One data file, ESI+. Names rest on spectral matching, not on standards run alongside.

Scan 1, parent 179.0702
S, above 30% of base peak: m/z 119.0493 [C8H7O+ (C2H4O2 lost)] 147.0442 [C9H7O2+ coumaroyl acylium] 161.0600 [C10H9O2+ (H2O lost)] 179.0705 [C10H11O3+ precursor]
M, 5-30%: m/z 55.0184 [C3H3O+ (C7H8O2 lost)] 91.0543 [C7H7+ benzyl/tropylium] 105.0700 [C8H9+ (C2H2O3 lost)] 133.0649 [C9H9O+ (CH2O2 lost)]
W, below 5%: m/z 123.0441 [C7H7O2+ (C3H4O lost)] 146.0364
Result: [M+H]+ of Coniferyl aldehyde (C10H10O3); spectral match. c1(O)ccc(C=CC=O)cc1OC. Belongs to Benzenoids > Phenols. Elutes at 177 s.

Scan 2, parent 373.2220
S, above 30% of base peak: m/z 109.0285 [C6H5O2+] 109.1012 [C8H13+] 135.1169 [C10H15+] 175.1477 [C13H19+ (C6H14O7 lost)] 193.1586 [C13H21O+ (C6H12O6 lost)] 211.1698 [C13H23O2+ (C6H10O5 lost)]
M, 5-30%: m/z 81.0341 [C5H5O+] 89.0601 [C4H9O2+] 119.0856 [C9H11+] 153.0552 [C8H9O3+]
Result: C19H33O7+; most likely C19H32O7 as [M+H]+. No structure assigned. Estimated probability 0.92. Elutes at 177 s.

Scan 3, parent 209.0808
S, above 30% of base peak: m/z 55.0184 [C3H3O+ (C8H10O3 lost)] 121.0649 [C8H9O+ (C3H4O3 lost)] 145.0285 [C9H5O2+ (C2H8O2 lost)] 149.0599 [C9H9O2+ (C2H4O2 lost)] 177.0547 [C10H9O3+ feruloyl acylium] 191.0704 [C11H11O3+ (H2O lost)] 209.0810 [C11H13O4+ precursor]
M, 5-30%: m/z 103.0543 [C8H7+ (C3H6O4 lost)] 131.0493 [C9H7O+ (C2H6O3 lost)] 153.0547 [C8H9O3+ (C3H4O lost)]
Result: [M+H]+, C11H12O4, COc1cc(C=CC=O)cc(OC)c1O, Sinapaldehyde [level 2]. Class: Benzenoids > Phenols. Elutes at 178 s.

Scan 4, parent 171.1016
S, above 30% of base peak: m/z 55.0548 [C4H7+ (C5H8O3 lost)] 83.0857 [C6H11+ (C3H4O3 lost)] 97.1013 [C7H13+ (C2H2O3 lost)]
M, 5-30%: m/z 67.0546 [C5H7+ (C4H8O3 lost)] 69.0339 [C4H5O+ (C5H10O2 lost)] 69.0702 [C5H9+ (C4H6O3 lost)] 79.0545 [C6H7+ (C3H8O3 lost)] 81.0701 [C6H9+ (C3H6O3 lost)] 107.0856 [C8H11+ (CH2O2 + H2O lost)] 125.0962 [C8H13O+ (CH2O2 lost)]
Result: Ion formula C9H15O3+; adduct and structure open. Likely class: Lactones. Estimated probability 1.00. Elutes at 180 s.

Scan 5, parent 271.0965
S, above 30% of base peak: m/z 99.0442 [C5H7O2+ (C11H8O2 lost)] 165.0703 [C13H9+ (C3H6O4 lost)] 183.0803 [C13H11O+ (C3H4O3 lost)] 211.0753 [C14H11O2+ (C2H4O2 lost)] 271.0958 [C16H15O4+ precursor]
M, 5-30%: m/z 71.0495 [C4H7O+] 121.0651 [C8H9O+ (C8H6O3 lost)] 193.0648 [C14H9O+ (C2H6O3 lost)] 217.1226 221.0604 [C15H9O2+ (CH6O2 lost)]
Result: C16H15O4+; most likely C16H14O4 as [M+H]+. No structure assigned. Likely class: Stilbenes. Estimated probability 0.90. Elutes at 183 s.
Ranked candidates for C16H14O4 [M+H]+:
- COc1cc(C=Cc2ccc(O)c(C=O)c2)ccc1O (0.12)
- COc1cc(C=Cc2ccc(O)cc2)cc(C=O)c1O (in silico) (0.05)
- other (0.83)

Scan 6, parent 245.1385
S, above 30% of base peak: m/z 121.1013 [C9H13+ (C3H8O5 lost)] 139.1119 [C9H15O+ (C3H6O4 lost)] 163.1120 [C11H15O+ (CH6O4 lost)] 227.1282 [C12H19O4+ (H2O lost)] 245.1387 [C12H21O5+ precursor]
M, 5-30%: m/z 93.0701 [C7H9+ (C5H12O5 lost)] 111.1170 [C8H15+ (C4H6O5 lost)] 135.1171 [C10H15+ (C2H6O5 lost)] 145.1014 [C11H13+ (CH8O5 lost)] 181.1227 [C11H17O2+ (CH2O2 + H2O lost)]
Result: C12H21O5+; most likely C12H20O5 as [M+H]+. No structure assigned. Estimated probability 0.94. Elutes at 185 s.
Ranked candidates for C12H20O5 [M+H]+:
- Pandangolide 1a, CC1CCCCCC(O)C(=O)C(O)CC(=O)O1 (0.09)
- 6-[5-(carboxymethyl)oxolan-2-yl]hexanoic acid, O=C(O)CCCCCC1CCC(CC(=O)O)O1 (0.05)
- O=C(O)CCCCCCCC1OC(=O)CC1O (0.03)
- other (0.83)

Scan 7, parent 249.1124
S, above 30% of base peak: m/z 249.1126 [C14H17O4+ precursor]
M, 5-30%: m/z 129.0700 [C10H9+ (C4H8O4 lost)] 131.0857 [C10H11+ (C4H6O4 lost)] 157.0652 [C11H9O+ (C3H8O3 lost)] 159.0807 [C11H11O+ (C3H6O3 lost)] 161.0963 [C11H13O+ (C3H4O3 lost)] 187.0757 [C12H11O2+ (C2H6O2 lost)] 189.0912 [C12H13O2+ (C2H4O2 lost)] 204.0784 [C12H12O3+•] 231.1024 [C14H15O3+ (H2O lost)]
Result: Ion formula C14H17O4+; adduct and structure open. Estimated probability 1.00. Elutes at 188 s.

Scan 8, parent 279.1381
S, above 30% of base peak: m/z 211.0753 [C14H11O2+ (C5H8 lost)] 225.0910 [C15H13O2+ (C4H6 lost)] 237.0913 [C16H13O2+ (C3H6 lost)] 279.1375 [C19H19O2+ precursor]
M, 5-30%: m/z 107.0493 [C7H7O+ (C12H12O lost)] 109.0650 [C7H9O+ (C12H10O lost)] 131.0493 [C9H7O+ (C10H12O lost)] 199.0757 [C13H11O2+ (C6H8 lost)] 223.0760 [C15H11O2+ (C4H8 lost)] 261.1271 [C19H17O+ (H2O lost)]
Result: Ion formula C19H19O2+; adduct and structure open. Estimated probability 0.96. Elutes at 189 s.

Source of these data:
Organism: Homo sapiens
Acquired on: Q Exactive
Material: skin swab
Study: Pharm vs Control Skin study
Keywords: Skin, Metabolomics, Drugs
MassIVE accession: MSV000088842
